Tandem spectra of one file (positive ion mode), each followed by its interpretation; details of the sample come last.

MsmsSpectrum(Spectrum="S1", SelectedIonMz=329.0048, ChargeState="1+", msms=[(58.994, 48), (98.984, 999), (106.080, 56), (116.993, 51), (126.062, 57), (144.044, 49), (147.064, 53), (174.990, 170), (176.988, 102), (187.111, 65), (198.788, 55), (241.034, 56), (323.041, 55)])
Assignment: Ion C10H14KN2O4S2+, likely [M+K]+ of C10H14N2O4S2; structure open. RT 490 s.
Peak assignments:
m/z 58.994 C2H3S+
m/z 98.984 C2H4KO2+
m/z 116.993 C2HN2O4+
m/z 144.044 C9H6NO+
m/z 147.064 C6H11O4+
m/z 174.990 C6H4KN2O2+
m/z 176.988 C6H6KN2S+

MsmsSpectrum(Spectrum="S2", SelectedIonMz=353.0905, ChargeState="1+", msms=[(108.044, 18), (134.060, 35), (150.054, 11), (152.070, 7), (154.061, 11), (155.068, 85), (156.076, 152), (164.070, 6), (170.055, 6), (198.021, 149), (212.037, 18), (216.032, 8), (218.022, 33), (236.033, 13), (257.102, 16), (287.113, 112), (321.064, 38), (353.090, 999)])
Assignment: C14H16N4O5S, seen as [M+H]+. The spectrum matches N4-Acetylsulfadimethoxine, COc1cc(OC)nc(NS(=O)(=O)c2ccc(NC(C)=O)cc2)n1 (MSI level 2). RT 322 s.
Peak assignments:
m/z 108.044 C6H6NO+
m/z 134.060 C8H8NO+ (piece *c1ccc(NC(C)=O)cc1)
m/z 150.054 C8H8NO2+
m/z 154.061 C6H8N3O2+ (piece *Nc1nc(OC)cc(OC)n1)
m/z 155.068 C6H9N3O2+•
m/z 156.076 C6H10N3O2+ (piece *Nc1nc(OC)cc(OC)n1)
m/z 164.070 C9H10NO2+
m/z 198.021 C8H8NO3S+ (piece *S(=O)(=O)c1ccc(NC(C)=O)cc1)
m/z 212.037 C9H10NO3S+
m/z 218.022 C6H8N3O4S+ (piece *S(=O)(=O)Nc1nc(OC)cc(OC)n1)
m/z 257.102 C13H13N4O2+ (loss of CH4O3S)
m/z 287.113 C14H15N4O3+ (loss of H2O2S)
m/z 321.064 C13H13N4O4S+ (loss of CH4O)
m/z 353.090 C14H17N4O5S+ precursor

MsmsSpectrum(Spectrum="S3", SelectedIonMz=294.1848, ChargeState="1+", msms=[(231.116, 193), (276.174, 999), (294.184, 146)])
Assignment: Ion C20H24NO+, likely [M+H]+ of C20H23NO; structure open. RT 270 s.
Possible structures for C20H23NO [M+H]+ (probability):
0.49 E-10-Hydroxyamitriptyline, CN(C)CCC=C1c2ccccc2CC(O)c2ccccc21
0.15 CN(C)CCCC1(O)c2ccccc2C=Cc2ccccc21
0.10 CN(C)CCCC1(O)C=c2ccccc2=Cc2ccccc21
0.26 not listed
Peak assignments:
m/z 231.116 C18H15+ (loss of C2H9NO)
m/z 276.174 C20H22N+ (loss of H2O)
m/z 294.184 C20H24NO+ precursor

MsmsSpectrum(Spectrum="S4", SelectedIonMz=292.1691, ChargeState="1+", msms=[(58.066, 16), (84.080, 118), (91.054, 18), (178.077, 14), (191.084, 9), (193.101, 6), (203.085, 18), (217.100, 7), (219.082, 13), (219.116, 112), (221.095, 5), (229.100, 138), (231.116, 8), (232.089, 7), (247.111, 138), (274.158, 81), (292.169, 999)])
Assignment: Ion C20H22NO+, likely [M+H]+ of C20H21NO; structure open. RT 308 s.
Possible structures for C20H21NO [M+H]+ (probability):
0.24 CN(C)CCC=C1c2ccccc2C2OC2c2ccccc21
0.14 CN(C)CCC=C1c2ccccc2CC(=O)c2ccccc21 (in silico)
0.62 not listed
Peak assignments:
m/z 58.066 C3H8N+
m/z 84.080 C5H10N+
m/z 91.054 C7H7+
m/z 178.077 C14H10+•
m/z 191.084 C15H11+
m/z 193.101 C15H13+ (loss of C5H9NO)
m/z 203.085 C16H11+ (loss of C4H11NO)
m/z 217.100 C17H13+ (loss of C3H9NO)
m/z 219.116 C17H15+ (loss of C3H7NO)
m/z 229.100 C18H13+ (loss of C2H9NO)
m/z 231.116 C18H15+ (loss of C2H7NO)
m/z 247.111 C18H15O+ (loss of C2H7N)
m/z 274.158 C20H20N+ (loss of H2O)
m/z 292.169 C20H22NO+ precursor

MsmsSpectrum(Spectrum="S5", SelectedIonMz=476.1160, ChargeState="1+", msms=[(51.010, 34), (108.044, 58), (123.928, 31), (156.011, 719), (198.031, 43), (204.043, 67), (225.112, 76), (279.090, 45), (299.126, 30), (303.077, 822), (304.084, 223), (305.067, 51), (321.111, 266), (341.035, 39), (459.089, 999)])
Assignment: Ion C19H22N7O4S2+, likely [M+H]+ of C19H21N7O4S2; structure open. Likely class: Benzene and substituted derivatives. RT 234 s.
Possible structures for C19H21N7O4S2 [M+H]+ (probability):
0.20 Cc1cc(C)nc(NS(=O)(=O)c2ccc(NC(N)=NS(=O)(=O)c3ccc(N)cc3)cc2)n1 (in silico)
0.80 not listed
Peak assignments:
m/z 108.044 C6H6NO+
m/z 156.011 C6H6NO2S+
m/z 198.031 C7H8N3O2S+
m/z 279.090 C12H15N4O2S+
m/z 321.111 C13H17N6O2S+
m/z 459.089 C19H19N6O4S2+ (loss of NH3)

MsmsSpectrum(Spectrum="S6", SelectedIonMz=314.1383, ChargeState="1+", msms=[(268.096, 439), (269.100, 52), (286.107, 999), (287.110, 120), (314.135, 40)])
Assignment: Coumarin 314, CCOC(=O)c1cc2cc3c4c(c2oc1=O)CCCN4CCC3; C18H19NO4, [M+H]+. No standard was run. RT 501 s.
Possible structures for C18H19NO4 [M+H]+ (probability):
0.92 Coumarin 314, CCOC(=O)c1cc2cc3c4c(c2oc1=O)CCCN4CCC3
0.08 not listed
Peak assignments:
m/z 268.096 C16H14NO3+ (loss of C2H6O)
m/z 286.107 C16H16NO4+ (loss of C2H4)
m/z 314.135 C18H20NO4+ precursor

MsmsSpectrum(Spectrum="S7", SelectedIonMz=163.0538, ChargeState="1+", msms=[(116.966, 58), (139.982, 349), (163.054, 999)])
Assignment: Unknown. RT 383 s.

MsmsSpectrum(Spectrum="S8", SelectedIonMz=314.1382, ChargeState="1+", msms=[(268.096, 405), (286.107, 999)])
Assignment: Coumarin 314, CCOC(=O)c1cc2cc3c4c(c2oc1=O)CCCN4CCC3; C18H19NO4, [M+H]+. No standard was run. RT 568 s.
Possible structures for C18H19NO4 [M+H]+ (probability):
0.94 Coumarin 314, CCOC(=O)c1cc2cc3c4c(c2oc1=O)CCCN4CCC3
0.06 not listed
Peak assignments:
m/z 268.096 C16H14NO3+ (loss of C2H6O)
m/z 286.107 C16H16NO4+ (loss of C2H4)

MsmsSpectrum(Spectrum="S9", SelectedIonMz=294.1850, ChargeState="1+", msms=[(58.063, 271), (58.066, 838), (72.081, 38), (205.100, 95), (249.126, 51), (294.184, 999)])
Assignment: The ion is C20H24NO+. RT 361 s.
Peak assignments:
m/z 58.066 C3H8N+
m/z 72.081 C4H10N+
m/z 205.100 C16H13+ (loss of C4H11NO)
m/z 249.126 C18H17O+ (loss of C2H7N)
m/z 294.184 C20H24NO+ precursor

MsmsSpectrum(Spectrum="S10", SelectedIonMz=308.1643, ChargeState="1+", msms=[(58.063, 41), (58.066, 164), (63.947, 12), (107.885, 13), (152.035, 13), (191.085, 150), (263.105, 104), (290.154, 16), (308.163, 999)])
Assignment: The ion is C20H22NO2+. RT 328 s.
Peak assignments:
m/z 58.066 C3H8N+
m/z 191.085 C15H11+
m/z 263.105 C18H15O2+ (loss of C2H7N)
m/z 290.154 C20H20NO+ (loss of H2O)
m/z 308.163 C20H22NO2+ precursor

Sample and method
Instrument: LTQ Orbitrap Elite
Run type: pooled QC
Data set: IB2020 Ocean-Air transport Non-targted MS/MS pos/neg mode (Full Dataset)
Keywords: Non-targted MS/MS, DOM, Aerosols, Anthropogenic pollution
